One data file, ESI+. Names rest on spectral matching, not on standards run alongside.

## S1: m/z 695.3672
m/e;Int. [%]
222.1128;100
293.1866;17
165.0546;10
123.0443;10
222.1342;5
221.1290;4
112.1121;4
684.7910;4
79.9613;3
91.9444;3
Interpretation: Likely formula C37H50N4O9 ([M+H]+, ion C37H51N4O9+). Class: Phenols. RT 289 s.
Ranked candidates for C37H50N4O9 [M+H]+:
  0.20 NCCCN(CCCCN(CCCNC(=O)CCc1ccc(O)c(O)c1)C(=O)CCc1ccc(O)c(O)c1)C(=O)CCc1ccc(O)c(O)c1
  0.15 O=C(CCc1ccc(O)c(O)c1)NCCCNCCCCN(CCCNC(=O)CCc1ccc(O)c(O)c1)C(=O)CCc1ccc(O)c(O)c1 (in silico)
  0.65 none of these
Annotated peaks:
  112.1121 C7H14N+
  123.0443 C7H7O2+
  165.0546 C9H9O3+
  221.1290 C12H17N2O2+
  222.1128 C12H16NO3+
  222.1342 C9H20NO5+
  293.1866 C16H25N2O3+

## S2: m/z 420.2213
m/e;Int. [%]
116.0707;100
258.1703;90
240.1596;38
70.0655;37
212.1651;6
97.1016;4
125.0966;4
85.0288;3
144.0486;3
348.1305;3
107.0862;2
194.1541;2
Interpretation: Likely formula C19H33NO9 ([M+H]+, ion C19H34NO9+). Class: Fatty Acyls. RT 293 s.
Annotated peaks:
  70.0655 C4H8N+
  97.1016 C7H13+
  116.0707 C5H10NO2+
  212.1651 C12H22NO2+
  240.1596 C13H22NO3+
  258.1703 C13H24NO4+

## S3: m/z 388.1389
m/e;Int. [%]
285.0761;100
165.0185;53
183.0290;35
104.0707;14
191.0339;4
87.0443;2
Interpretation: Level 4: C20H22NO7+. RT 302 s.
Annotated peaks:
  165.0185 C8H5O4+
  183.0290 C8H7O5+
  191.0339 C10H7O4+
  285.0761 C16H13O5+

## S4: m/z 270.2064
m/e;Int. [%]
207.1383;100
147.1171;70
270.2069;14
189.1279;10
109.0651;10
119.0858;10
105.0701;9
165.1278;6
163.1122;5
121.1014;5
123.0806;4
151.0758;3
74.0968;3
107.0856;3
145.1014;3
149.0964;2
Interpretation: Composition C15H28NO3+; not identified further. RT 315 s.
Annotated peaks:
  105.0701 C8H9+
  109.0651 C7H9O+
  119.0858 C9H11+
  121.1014 C9H13+
  147.1171 C11H15+
  165.1278 C11H17O+
  189.1279 C13H17O+
  207.1383 C13H19O2+
  270.2069 C15H28NO3+ precursor

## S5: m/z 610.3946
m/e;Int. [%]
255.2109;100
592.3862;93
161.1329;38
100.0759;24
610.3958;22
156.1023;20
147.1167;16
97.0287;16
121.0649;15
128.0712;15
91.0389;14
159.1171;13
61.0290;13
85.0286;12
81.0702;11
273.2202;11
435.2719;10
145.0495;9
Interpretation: Composition C33H56NO9+; not identified further. Class: Steroids and steroid derivatives. RT 351 s.
Annotated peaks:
  61.0290 C2H5O2+
  81.0702 C6H9+
  85.0286 C4H5O2+
  91.0389 C3H7O3+
  97.0287 C5H5O2+
  100.0759 C5H10NO+
  121.0649 C8H9O+
  128.0712 C6H10NO2+
  145.0495 C6H9O4+
  147.1167 C11H15+
  156.1023 C8H14NO2+
  159.1171 C12H15+
  161.1329 C12H17+
  255.2109 C19H27+
  592.3862 C33H54NO8+
  610.3958 C33H56NO9+ precursor

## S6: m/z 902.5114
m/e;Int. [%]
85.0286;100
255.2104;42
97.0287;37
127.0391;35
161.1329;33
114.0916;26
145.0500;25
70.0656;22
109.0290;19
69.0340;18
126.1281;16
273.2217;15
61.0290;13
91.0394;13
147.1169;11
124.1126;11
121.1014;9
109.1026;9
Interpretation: Composition C45H76NO17+; not identified further. Class: Steroids and steroid derivatives. RT 391 s.
Annotated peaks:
  61.0290 C2H5O2+
  69.0340 C4H5O+
  70.0656 C4H8N+
  85.0286 C4H5O2+
  91.0394 C3H7O3+
  97.0287 C5H5O2+
  109.0290 C6H5O2+
  114.0916 C6H12NO+
  121.1014 C9H13+
  124.1126 C8H14N+
  126.1281 C8H16N+
  127.0391 C6H7O3+
  145.0500 C6H9O4+
  147.1169 C11H15+
  161.1329 C12H17+
  255.2104 C19H27+
  273.2217 C19H29O+

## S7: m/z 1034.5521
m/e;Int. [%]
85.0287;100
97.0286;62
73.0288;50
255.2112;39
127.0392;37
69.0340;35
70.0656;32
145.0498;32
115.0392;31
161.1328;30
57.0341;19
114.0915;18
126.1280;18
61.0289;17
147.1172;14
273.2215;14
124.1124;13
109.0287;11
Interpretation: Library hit: Tomatine; C50H83NO21; [M+H]+; CC1CCC2(NC1)OC1CC3C4CCC5CC(OC6OC(CO)C(OC7OC(CO)C(O)C(OC8OCC(O)C(O)C8O)C7OC7OC(CO)C(O)C(O)C7O)C(O)C6O)CCC5(C)C4CCC3(C)C1C2C. No standard was run, so an isomer is possible. Belongs to Lipids and lipid-like molecules / Steroids and steroid derivatives. RT 392 s.
Annotated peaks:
  57.0341 C3H5O+
  61.0289 C2H5O2+
  69.0340 C4H5O+
  70.0656 C4H8N+
  73.0288 C3H5O2+
  85.0287 C4H5O2+
  97.0286 C5H5O2+
  109.0287 C6H5O2+
  114.0915 C6H12NO+
  115.0392 C5H7O3+
  124.1124 C8H14N+
  126.1280 C8H16N+
  127.0392 C6H7O3+
  145.0498 C6H9O4+
  147.1172 C11H15+
  161.1328 C12H17+
  255.2112 C19H27+
  273.2215 C19H29O+

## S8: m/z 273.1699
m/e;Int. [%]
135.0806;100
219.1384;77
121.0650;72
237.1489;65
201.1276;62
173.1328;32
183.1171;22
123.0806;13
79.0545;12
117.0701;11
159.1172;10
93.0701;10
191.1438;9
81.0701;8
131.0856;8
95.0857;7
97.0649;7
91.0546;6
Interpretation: Likely formula C14H24O5 ([M+H]+, ion C14H25O5+). RT 413 s.
Annotated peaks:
  79.0545 C6H7+
  81.0701 C6H9+
  91.0546 C7H7+
  93.0701 C7H9+
  95.0857 C7H11+
  97.0649 C6H9O+
  117.0701 C9H9+
  121.0650 C8H9O+
  123.0806 C8H11O+
  131.0856 C10H11+
  135.0806 C9H11O+
  159.1172 C12H15+
  173.1328 C13H17+
  183.1171 C14H15+
  191.1438 C13H19O+
  201.1276 C14H17O+
  219.1384 C14H19O2+
  237.1489 C14H21O3+

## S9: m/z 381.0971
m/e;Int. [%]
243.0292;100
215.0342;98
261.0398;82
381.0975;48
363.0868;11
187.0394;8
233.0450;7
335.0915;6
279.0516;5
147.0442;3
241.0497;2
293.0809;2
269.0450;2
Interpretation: Composition C21H17O7+; not identified further. RT 453 s.
Annotated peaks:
  187.0394 C11H7O3+
  215.0342 C12H7O4+
  233.0450 C12H9O5+
  243.0292 C13H7O5+
  261.0398 C13H9O6+
  335.0915 C20H15O5+
  363.0868 C21H15O6+
  381.0975 C21H17O7+ precursor

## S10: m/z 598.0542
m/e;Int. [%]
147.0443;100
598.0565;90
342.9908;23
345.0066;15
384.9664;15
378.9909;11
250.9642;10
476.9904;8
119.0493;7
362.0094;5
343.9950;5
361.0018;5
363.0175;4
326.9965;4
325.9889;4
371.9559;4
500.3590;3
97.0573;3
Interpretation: No annotation. RT 467 s.

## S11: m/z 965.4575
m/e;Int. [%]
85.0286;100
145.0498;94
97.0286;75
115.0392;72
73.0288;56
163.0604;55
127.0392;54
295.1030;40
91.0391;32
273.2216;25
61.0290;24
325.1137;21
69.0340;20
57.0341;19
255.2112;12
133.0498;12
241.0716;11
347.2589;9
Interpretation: Composition C45H73O22+; not identified further. RT 471 s.
Annotated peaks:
  57.0341 C3H5O+
  61.0290 C2H5O2+
  69.0340 C4H5O+
  73.0288 C3H5O2+
  85.0286 C4H5O2+
  91.0391 C3H7O3+
  97.0286 C5H5O2+
  115.0392 C5H7O3+
  127.0392 C6H7O3+
  133.0498 C5H9O4+
  145.0498 C6H9O4+
  163.0604 C6H11O5+
  241.0716 C11H13O6+
  255.2112 C19H27+
  273.2216 C19H29O+
  295.1030 C11H19O9+
  325.1137 C12H21O10+
  347.2589 C22H35O3+

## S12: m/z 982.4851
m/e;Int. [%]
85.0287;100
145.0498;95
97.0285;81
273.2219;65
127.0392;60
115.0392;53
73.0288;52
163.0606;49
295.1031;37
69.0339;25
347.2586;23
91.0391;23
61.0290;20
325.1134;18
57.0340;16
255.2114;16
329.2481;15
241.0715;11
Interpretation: Likely formula C45H72O22 ([M+NH4]+, ion C45H76NO22+). RT 471 s.
Annotated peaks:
  57.0340 C3H5O+
  61.0290 C2H5O2+
  69.0339 C4H5O+
  73.0288 C3H5O2+
  85.0287 C4H5O2+
  91.0391 C3H7O3+
  97.0285 C5H5O2+
  115.0392 C5H7O3+
  127.0392 C6H7O3+
  145.0498 C6H9O4+
  163.0606 C6H11O5+
  241.0715 C11H13O6+
  255.2114 C19H27+
  273.2219 C19H29O+
  295.1031 C11H19O9+
  325.1134 C12H21O10+
  329.2481 C22H33O2+
  347.2586 C22H35O3+

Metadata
Instrument: Q Exactive
Extract: methanol-water 1:1
Method: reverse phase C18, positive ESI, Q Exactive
Material: Ketchup
Data set: Burger ingredients common human diet
MassIVE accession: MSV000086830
